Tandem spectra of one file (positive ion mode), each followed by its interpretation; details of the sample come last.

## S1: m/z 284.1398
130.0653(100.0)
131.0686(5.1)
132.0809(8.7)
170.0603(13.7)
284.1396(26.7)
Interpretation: Neutral formula C16H17N3O2 ([M+H]+); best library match cyclo(L-Trp-L-Pro), SMILES c1cccc2[nH]cc(CC3NC(=O)C4CCCN4C3=O)c12. (Organic acids and derivatives / Carboxylic acids and derivatives). Elutes at 181 s.
Fragment ions: 284.1396 C16H18N3O2+ precursor; 170.0603 C11H8NO+ loss of C5H10N2O; 132.0809 C9H10N+ from *Cc1c[nH]c2ccccc12; 130.0653 C9H8N+ indolylmethyl (quinolinium)

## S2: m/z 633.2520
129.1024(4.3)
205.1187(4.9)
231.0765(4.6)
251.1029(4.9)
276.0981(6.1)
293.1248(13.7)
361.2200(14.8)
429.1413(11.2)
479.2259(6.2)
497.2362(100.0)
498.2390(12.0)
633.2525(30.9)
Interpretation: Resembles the [M+H]+ spectrum of Mirubactin (N=C(N)NCCCC(NC(=O)c1cccc(O)c1O)C(=O)NC(CCCN(C=O)OC(=O)c1cccc(O)c1O)C(=O)O, m/z 605.2202); the precursor differs by +C2H4. Formula C28H36N6O11, [M+H]+. The scaffold is a hypothesis. Elutes at 183 s.
Fragment ions: 633.2525 C28H37N6O11+ precursor; 361.2200 C14H29N6O5+; 293.1248 C13H17N4O4+; 276.0981 C13H14N3O4+

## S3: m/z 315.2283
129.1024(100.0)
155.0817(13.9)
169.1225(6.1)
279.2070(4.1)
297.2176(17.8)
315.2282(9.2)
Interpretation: C16H31N2O4+; most likely C16H30N2O4 as [M+H]+. No structure assigned. (p = 0.83). Elutes at 184 s.
Fragment ions: 315.2282 C16H31N2O4+ precursor; 297.2176 C16H29N2O3+ loss of H2O; 279.2070 C16H27N2O2+ loss of 2 H2O; 169.1225 C10H17O2+ loss of C6H14N2O2; 155.0817 C7H11N2O2+ loss of C9H20O2; 129.1024 C6H13N2O+ loss of C10H18O3

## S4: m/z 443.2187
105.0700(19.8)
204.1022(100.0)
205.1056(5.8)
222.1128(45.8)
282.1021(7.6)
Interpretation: Composition C24H31N2O6+; not identified further. (p = 1.00). Elutes at 184 s.
Fragment ions: 222.1128 C12H16NO3+; 204.1022 C12H14NO2+; 105.0700 C8H9+

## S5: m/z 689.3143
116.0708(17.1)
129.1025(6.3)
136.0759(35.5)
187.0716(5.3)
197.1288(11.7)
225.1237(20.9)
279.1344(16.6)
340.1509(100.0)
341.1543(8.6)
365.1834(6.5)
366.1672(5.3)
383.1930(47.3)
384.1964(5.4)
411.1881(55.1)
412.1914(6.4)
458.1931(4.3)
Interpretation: C32H45N6O11+; most likely C32H44N6O11 as [M+H]+. No structure assigned. Likely class: Polypeptides. (p = 0.95). Elutes at 187 s.
Fragment ions: 458.1931 C23H28N3O7+; 340.1509 C15H22N3O6+; 225.1237 C11H17N2O3+; 197.1288 C10H17N2O2+; 187.0716 C7H11N2O4+; 136.0759 C8H10NO+; 129.1025 C6H13N2O+; 116.0708 C5H10NO2+

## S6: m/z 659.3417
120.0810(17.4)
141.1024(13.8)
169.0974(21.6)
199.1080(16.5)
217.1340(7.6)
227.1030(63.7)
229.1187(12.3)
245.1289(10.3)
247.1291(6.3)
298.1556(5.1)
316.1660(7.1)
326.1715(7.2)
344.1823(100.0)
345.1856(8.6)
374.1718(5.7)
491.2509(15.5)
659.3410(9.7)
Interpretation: C32H47N6O9+; most likely C32H46N6O9 as [M+H]+. No structure assigned. Likely class: Carboxylic acids and derivatives. (p = 1.00). Elutes at 189 s.
Ranked candidates for C32H46N6O9 [M+H]+: 0.23 CC(N)C(=O)N1CCCC1C(=O)NC(Cc1ccccc1)C(=O)N1CCCC1C(=O)NC(CCC(=O)O)C(=O)NC(C(=O)O)C(C)C (in silico); 0.77 not listed
Fragment ions: 659.3410 C32H47N6O9+ precursor; 491.2509 C24H35N4O7+ loss of C8H12N2O2; 374.1718 C19H24N3O5+; 344.1823 C15H26N3O6+; 326.1715 C15H24N3O5+; 316.1660 C17H22N3O3+; 298.1556 C17H20N3O2+; 245.1289 C14H17N2O2+; 217.1340 C13H17N2O+; 199.1080 C9H15N2O3+; 169.0974 C8H13N2O2+; 141.1024 C7H13N2O+; 120.0810 C8H10N+

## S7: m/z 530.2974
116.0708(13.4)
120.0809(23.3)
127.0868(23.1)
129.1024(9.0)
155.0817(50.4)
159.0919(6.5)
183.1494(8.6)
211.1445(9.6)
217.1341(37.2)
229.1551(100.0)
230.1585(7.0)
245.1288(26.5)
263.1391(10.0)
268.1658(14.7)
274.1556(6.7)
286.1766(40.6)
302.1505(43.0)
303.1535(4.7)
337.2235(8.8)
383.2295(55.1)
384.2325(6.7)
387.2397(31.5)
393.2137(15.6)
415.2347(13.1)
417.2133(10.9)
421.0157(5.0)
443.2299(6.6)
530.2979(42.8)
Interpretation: C27H40N5O6+; most likely C27H39N5O6 as [M+H]+. No structure assigned. Likely class: Polypeptides. (p = 0.96). Elutes at 196 s.
Ranked candidates for C27H39N5O6 [M+H]+: 0.30 CCC(C)C(NC(=O)C1CCCN1C(=O)CNC(=O)C1CCCN1C(=O)C(N)Cc1ccccc1)C(=O)O; 0.07 CC(C)CC(NC(=O)C1CCCN1C(=O)CNC(=O)C1CCCN1C(=O)C(N)Cc1ccccc1)C(=O)O (in silico); 0.63 not listed
Fragment ions: 530.2979 C27H40N5O6+ precursor; 443.2299 C23H31N4O5+ loss of C4H9NO; 417.2133 C21H29N4O5+ loss of C6H11NO; 415.2347 C22H31N4O4+ loss of C5H9NO2; 393.2137 C19H29N4O5+ loss of C8H11NO; 387.2397 C21H31N4O3+ loss of C6H9NO3; 383.2295 C18H31N4O5+ loss of C9H9NO; 337.2235 C17H29N4O3+ loss of C10H11NO3; 302.1505 C16H20N3O3+; 286.1766 C13H24N3O4+; 274.1556 C15H20N3O2+; 268.1658 C13H22N3O3+; 263.1391 C14H19N2O3+; 245.1288 C14H17N2O2+; 229.1551 C11H21N2O3+; 217.1341 C13H17N2O+; 211.1445 C11H19N2O2+; 183.1494 C10H19N2O+; 159.0919 C10H11N2+; 155.0817 C7H11N2O2+; 129.1024 C6H13N2O+; 127.0868 C6H11N2O+; 120.0809 C8H10N+; 116.0708 C5H10NO2+

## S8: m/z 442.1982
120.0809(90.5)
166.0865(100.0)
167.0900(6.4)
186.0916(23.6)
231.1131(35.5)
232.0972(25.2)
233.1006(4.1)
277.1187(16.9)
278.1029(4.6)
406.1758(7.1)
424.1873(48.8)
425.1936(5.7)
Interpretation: C23H28N3O6+; most likely C23H27N3O6 as [M+H]+. No structure assigned. Likely class: Carboxylic acids and derivatives. (p = 0.99). Elutes at 203 s.
Ranked candidates for C23H27N3O6 [M+H]+: 0.09 NC(CCC(=O)NC(Cc1ccccc1)C(=O)NC(Cc1ccccc1)C(=O)O)C(=O)O (in silico); 0.08 NC(CCC(=O)NC(Cc1ccccc1)C(=O)O)C(=O)NC(Cc1ccccc1)C(=O)O (in silico); 0.04 Glu-Phe-Phe, NC(CCC(=O)O)C(=O)NC(Cc1ccccc1)C(=O)NC(Cc1ccccc1)C(=O)O; 0.79 not listed
Fragment ions: 424.1873 C23H26N3O5+ loss of H2O; 406.1758 C23H24N3O4+ loss of 2 H2O; 278.1029 C14H16NO5+ loss of C9H12N2O; 277.1187 C14H17N2O4+ loss of C9H11NO2; 232.0972 C13H14NO3+; 231.1131 C13H15N2O2+; 186.0916 C12H12NO+; 166.0865 C9H12NO2+; 120.0809 C8H10N+

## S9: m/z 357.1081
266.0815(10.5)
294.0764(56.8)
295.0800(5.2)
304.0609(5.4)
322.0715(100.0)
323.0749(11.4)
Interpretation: C18H17N2O6+; most likely C18H13NO6 as [M+NH4]+. No structure assigned. (p = 0.73). Elutes at 206 s.
Fragment ions: 322.0715 C18H12NO5+ loss of H2O + NH3; 304.0609 C18H10NO4+ loss of 2 H2O + NH3; 294.0764 C17H12NO4+ loss of CH5NO2; 266.0815 C16H12NO3+ loss of C2H5NO3

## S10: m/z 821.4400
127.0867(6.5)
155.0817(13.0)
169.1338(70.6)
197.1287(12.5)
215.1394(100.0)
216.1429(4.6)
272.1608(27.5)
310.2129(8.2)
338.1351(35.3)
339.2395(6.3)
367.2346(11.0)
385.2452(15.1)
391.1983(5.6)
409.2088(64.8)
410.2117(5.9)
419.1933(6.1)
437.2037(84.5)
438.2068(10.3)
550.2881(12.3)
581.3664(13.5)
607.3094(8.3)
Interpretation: C38H61N8O12+; most likely C38H60N8O12 as [M+H]+. No structure assigned. Likely class: Polypeptides. (p = 0.93). Elutes at 209 s.
Ranked candidates for C38H60N8O12 [M+H]+: 0.20 CC(C)CC(NC(=O)C(NC(=O)C1CCCN1C(=O)C(CCC(=O)O)NC(=O)C1CCC(=O)N1)C(C)C)C(=O)NCC(=O)N1CCCC1C(=O)NC(C(=O)O)C(C)C (in silico); 0.80 not listed
Fragment ions: 310.2129 C16H28N3O3+; 215.1394 C10H19N2O3+; 197.1287 C10H17N2O2+; 169.1338 C9H17N2O+; 155.0817 C7H11N2O2+; 127.0867 C6H11N2O+

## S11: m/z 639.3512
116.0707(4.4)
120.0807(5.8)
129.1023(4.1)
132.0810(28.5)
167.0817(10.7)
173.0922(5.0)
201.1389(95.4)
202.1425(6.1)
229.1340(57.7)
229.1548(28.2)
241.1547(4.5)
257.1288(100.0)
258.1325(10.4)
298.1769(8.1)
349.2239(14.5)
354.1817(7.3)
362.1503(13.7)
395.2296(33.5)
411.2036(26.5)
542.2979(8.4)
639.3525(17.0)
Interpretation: C33H47N6O7+; most likely C33H46N6O7 as [M+H]+. No structure assigned. (p = 0.94). Elutes at 215 s.
Fragment ions: 639.3525 C33H47N6O7+ precursor; 542.2979 C28H40N5O6+ loss of C5H7NO; 411.2036 C22H27N4O4+; 395.2296 C19H31N4O5+; 362.1503 C21H20N3O3+; 354.1817 C20H24N3O3+; 298.1769 C14H24N3O4+; 257.1288 C15H17N2O2+; 241.1547 C12H21N2O3+; 229.1548 C11H21N2O3+; 229.1340 C14H17N2O+; 201.1389 C13H17N2+; 173.0922 C7H13N2O3+; 167.0817 C8H11N2O2+; 132.0810 C9H10N+; 129.1023 C6H13N2O+; 120.0807 C8H10N+; 116.0707 C5H10NO2+

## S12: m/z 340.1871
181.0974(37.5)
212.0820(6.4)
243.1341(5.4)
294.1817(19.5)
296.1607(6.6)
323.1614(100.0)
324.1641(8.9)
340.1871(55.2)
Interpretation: C16H26N3O5+; most likely C16H25N3O5 as [M+H]+. No structure assigned. (p = 0.71). Elutes at 215 s.
Fragment ions: 340.1871 C16H26N3O5+ precursor; 323.1614 C16H23N2O5+ loss of NH3; 296.1607 C14H22N3O4+ loss of C2H4O; 294.1817 C15H24N3O3+ loss of CH2O2; 243.1341 C11H19N2O4+ loss of C5H7NO; 181.0974 C9H13N2O2+ loss of C7H13NO3

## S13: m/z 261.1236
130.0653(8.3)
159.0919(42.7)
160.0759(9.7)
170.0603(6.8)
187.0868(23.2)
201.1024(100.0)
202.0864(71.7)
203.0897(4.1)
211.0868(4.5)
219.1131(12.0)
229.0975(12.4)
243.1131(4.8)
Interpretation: Composition C14H17N2O3+; not identified further. (p = 1.00). Elutes at 224 s.
Fragment ions: 243.1131 C14H15N2O2+ loss of H2O; 229.0975 C13H13N2O2+ loss of CH4O; 219.1131 C12H15N2O2+ loss of C2H2O; 211.0868 C13H11N2O+ loss of CH6O2; 202.0864 C12H12NO2+ loss of C2H5NO; 201.1024 C12H13N2O+ loss of C2H4O2; 187.0868 C11H11N2O+ loss of C3H6O2; 170.0603 C11H8NO+ loss of C3H9NO2; 160.0759 C10H10NO+ loss of C4H7NO2; 159.0919 C10H11N2+ loss of C4H6O3; 130.0653 C9H8N+ loss of C5H9NO3

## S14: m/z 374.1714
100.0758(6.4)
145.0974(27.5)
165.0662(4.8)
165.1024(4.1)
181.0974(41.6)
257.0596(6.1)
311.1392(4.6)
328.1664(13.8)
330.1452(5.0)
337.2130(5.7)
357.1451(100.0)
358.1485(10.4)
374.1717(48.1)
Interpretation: Composition C19H24N3O5+; not identified further. (p = 0.98). Elutes at 225 s.
Fragment ions: 374.1717 C19H24N3O5+ precursor; 357.1451 C19H21N2O5+ loss of NH3; 330.1452 C17H20N3O4+ loss of C2H4O; 328.1664 C18H22N3O3+ loss of CH2O2; 311.1392 C18H19N2O3+ loss of CH5NO2; 181.0974 C9H13N2O2+ loss of C10H11NO3; 165.1024 C9H13N2O+; 165.0662 C8H9N2O2+; 145.0974 C6H13N2O2+; 100.0758 C5H10NO+

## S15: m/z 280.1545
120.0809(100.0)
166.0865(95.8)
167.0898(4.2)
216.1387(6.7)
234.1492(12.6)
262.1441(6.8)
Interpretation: Composition C15H22NO4+; not identified further. Likely class: Carboxylic acids and derivatives. (p = 1.00). Elutes at 226 s.
Fragment ions: 262.1441 C15H20NO3+ loss of H2O; 234.1492 C14H20NO2+ loss of CH2O2; 216.1387 C14H18NO+ loss of CH2O2 + H2O; 166.0865 C9H12NO2+ loss of C6H10O2; 120.0809 C8H10N+ loss of C7H12O4

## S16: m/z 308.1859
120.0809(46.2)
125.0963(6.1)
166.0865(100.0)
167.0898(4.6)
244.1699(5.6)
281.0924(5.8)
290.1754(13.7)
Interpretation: C17H26NO4+; most likely C17H25NO4 as [M+H]+. No structure assigned. (p = 0.94). Elutes at 240 s.
Ranked candidates for C17H25NO4 [M+H]+: 0.13 O=C(CCCCCCCO)NC(Cc1ccccc1)C(=O)O (in silico); 0.06 CCCCCC(O)CC(=O)NC(Cc1ccccc1)C(=O)O (in silico); 0.81 not listed
Fragment ions: 290.1754 C17H24NO3+ loss of H2O; 244.1699 C16H22NO+ loss of CH2O2 + H2O; 166.0865 C9H12NO2+ loss of C8H14O2; 125.0963 C8H13O+ loss of C9H13NO3; 120.0809 C8H10N+ loss of C9H16O4

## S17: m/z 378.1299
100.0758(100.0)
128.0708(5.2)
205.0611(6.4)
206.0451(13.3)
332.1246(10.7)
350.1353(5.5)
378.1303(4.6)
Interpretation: Level 4: C17H19N3O7 | [M+H]+. Elutes at 242 s.
Fragment ions: 378.1303 C17H20N3O7+ precursor; 350.1353 C16H20N3O6+ loss of CO; 332.1246 C16H18N3O5+ loss of CH2O2; 206.0451 C10H8NO4+ loss of C7H12N2O3; 205.0611 C10H9N2O3+ loss of C7H11NO4; 128.0708 C6H10NO2+; 100.0758 C5H10NO+

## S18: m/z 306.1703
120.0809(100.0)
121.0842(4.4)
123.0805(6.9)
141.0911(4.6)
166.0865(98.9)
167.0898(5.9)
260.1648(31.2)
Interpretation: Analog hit: a known compound | O=C(O)C(Cc1ccccc1)NC1CCCCC1 | [M+H]+ | delta +58.0055 | +C2H2O2. Ion C17H24NO4+, neutral C17H23NO4. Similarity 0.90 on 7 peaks. Elutes at 246 s.
Fragment ions: 260.1648 C16H22NO2+ loss of CH2O2; 166.0865 C9H12NO2+ loss of C8H12O2; 141.0911 C8H13O2+ loss of C9H11NO2; 120.0809 C8H10N+ loss of C9H14O4

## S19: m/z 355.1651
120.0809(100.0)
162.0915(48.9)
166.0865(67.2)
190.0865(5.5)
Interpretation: C20H23N2O4+; most likely C20H22N2O4 as [M+H]+. No structure assigned. (p = 1.00). Elutes at 257 s.
Ranked candidates for C20H22N2O4 [M+H]+: 0.47 CC(=O)NC(Cc1ccccc1)C(=O)NC(Cc1ccccc1)C(=O)O; 0.53 not listed
Fragment ions: 190.0865 C11H12NO2+ loss of C9H11NO2; 166.0865 C9H12NO2+ loss of C11H11NO2; 162.0915 C10H12NO+ loss of C10H11NO3; 120.0809 C8H10N+

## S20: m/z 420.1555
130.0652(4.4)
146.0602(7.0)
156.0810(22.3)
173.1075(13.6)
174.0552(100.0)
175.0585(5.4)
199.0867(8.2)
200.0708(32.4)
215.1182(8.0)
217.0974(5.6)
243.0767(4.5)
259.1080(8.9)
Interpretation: C23H22N3O5+; most likely C23H21N3O5 as [M+H]+. No structure assigned. (p = 0.99). Elutes at 258 s.
Fragment ions: 259.1080 C14H15N2O3+ loss of C9H7NO2; 243.0767 C13H11N2O3+ loss of C10H11NO2; 217.0974 C12H13N2O2+; 215.1182 C13H15N2O+; 200.0708 C12H10NO2+; 199.0867 C12H11N2O+; 174.0552 C10H8NO2+; 173.1075 C11H13N2+; 156.0810 C11H10N+; 146.0602 C9H8NO+; 130.0652 C9H8N+

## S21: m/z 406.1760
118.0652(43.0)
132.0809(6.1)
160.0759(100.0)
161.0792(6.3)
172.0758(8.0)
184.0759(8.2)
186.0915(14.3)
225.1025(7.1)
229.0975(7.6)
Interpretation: C23H24N3O4+; most likely C23H23N3O4 as [M+H]+. No structure assigned. (p = 0.99). Elutes at 259 s.
Fragment ions: 229.0975 C13H13N2O2+ loss of C10H11NO2; 225.1025 C14H13N2O+ loss of C9H11NO3; 186.0915 C12H12NO+; 184.0759 C12H10NO+; 172.0758 C11H10NO+; 160.0759 C10H10NO+; 132.0809 C9H10N+; 118.0652 C8H8N+

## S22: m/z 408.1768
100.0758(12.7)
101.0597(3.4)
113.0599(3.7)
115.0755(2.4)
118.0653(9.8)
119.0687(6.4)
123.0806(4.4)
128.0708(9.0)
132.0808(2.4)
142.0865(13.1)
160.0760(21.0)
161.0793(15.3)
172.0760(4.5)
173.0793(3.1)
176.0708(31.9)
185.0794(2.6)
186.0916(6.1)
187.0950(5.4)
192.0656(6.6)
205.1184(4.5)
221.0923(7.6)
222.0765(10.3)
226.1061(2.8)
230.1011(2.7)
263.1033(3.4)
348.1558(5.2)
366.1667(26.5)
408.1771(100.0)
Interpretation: C19H26N3O7+; most likely C19H25N3O7 as [M+H]+. No structure assigned. Likely class: Carboxylic acids and derivatives. (p = 0.91). Elutes at 264 s.
Ranked candidates for C19H25N3O7 [M+H]+: 0.21 CC(=O)N(O)CCCCC(NC(=O)C1N=C(c2ccccc2O)OC1C)C(=O)O (in silico); 0.79 not listed
Fragment ions: 408.1771 C19H26N3O7+ precursor; 366.1667 C17H24N3O6+ loss of C2H2O; 348.1558 C17H22N3O5+ loss of C2H4O2; 263.1033 C13H15N2O4+ loss of C6H11NO3; 230.1011 C10H16NO5+ loss of C9H10N2O2; 226.1061 C11H16NO4+ loss of C8H10N2O3; 222.0765 C11H12NO4+ loss of C8H14N2O3; 221.0923 C11H13N2O3+ loss of C8H13NO4; 205.1184 C8H17N2O4+; 192.0656 C10H10NO3+; 186.0916 C12H12NO+; 176.0708 C10H10NO2+; 172.0760 C11H10NO+; 160.0760 C10H10NO+; 142.0865 C7H12NO2+; 132.0808 C9H10N+; 128.0708 C6H10NO2+; 123.0806 C8H11O+; 118.0653 C8H8N+; 115.0755 C6H11O2+; 113.0599 C6H9O2+; 101.0597 C5H9O2+; 100.0758 C5H10NO+

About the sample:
Source: Streptomyces sp.
MS platform: Q Exactive
Study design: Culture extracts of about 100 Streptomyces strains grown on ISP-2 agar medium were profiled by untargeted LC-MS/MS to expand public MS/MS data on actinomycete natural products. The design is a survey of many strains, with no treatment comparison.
Medium: ISP-2 agar
Extract: methanol
Time: 14 days
Material: culture extract
Method: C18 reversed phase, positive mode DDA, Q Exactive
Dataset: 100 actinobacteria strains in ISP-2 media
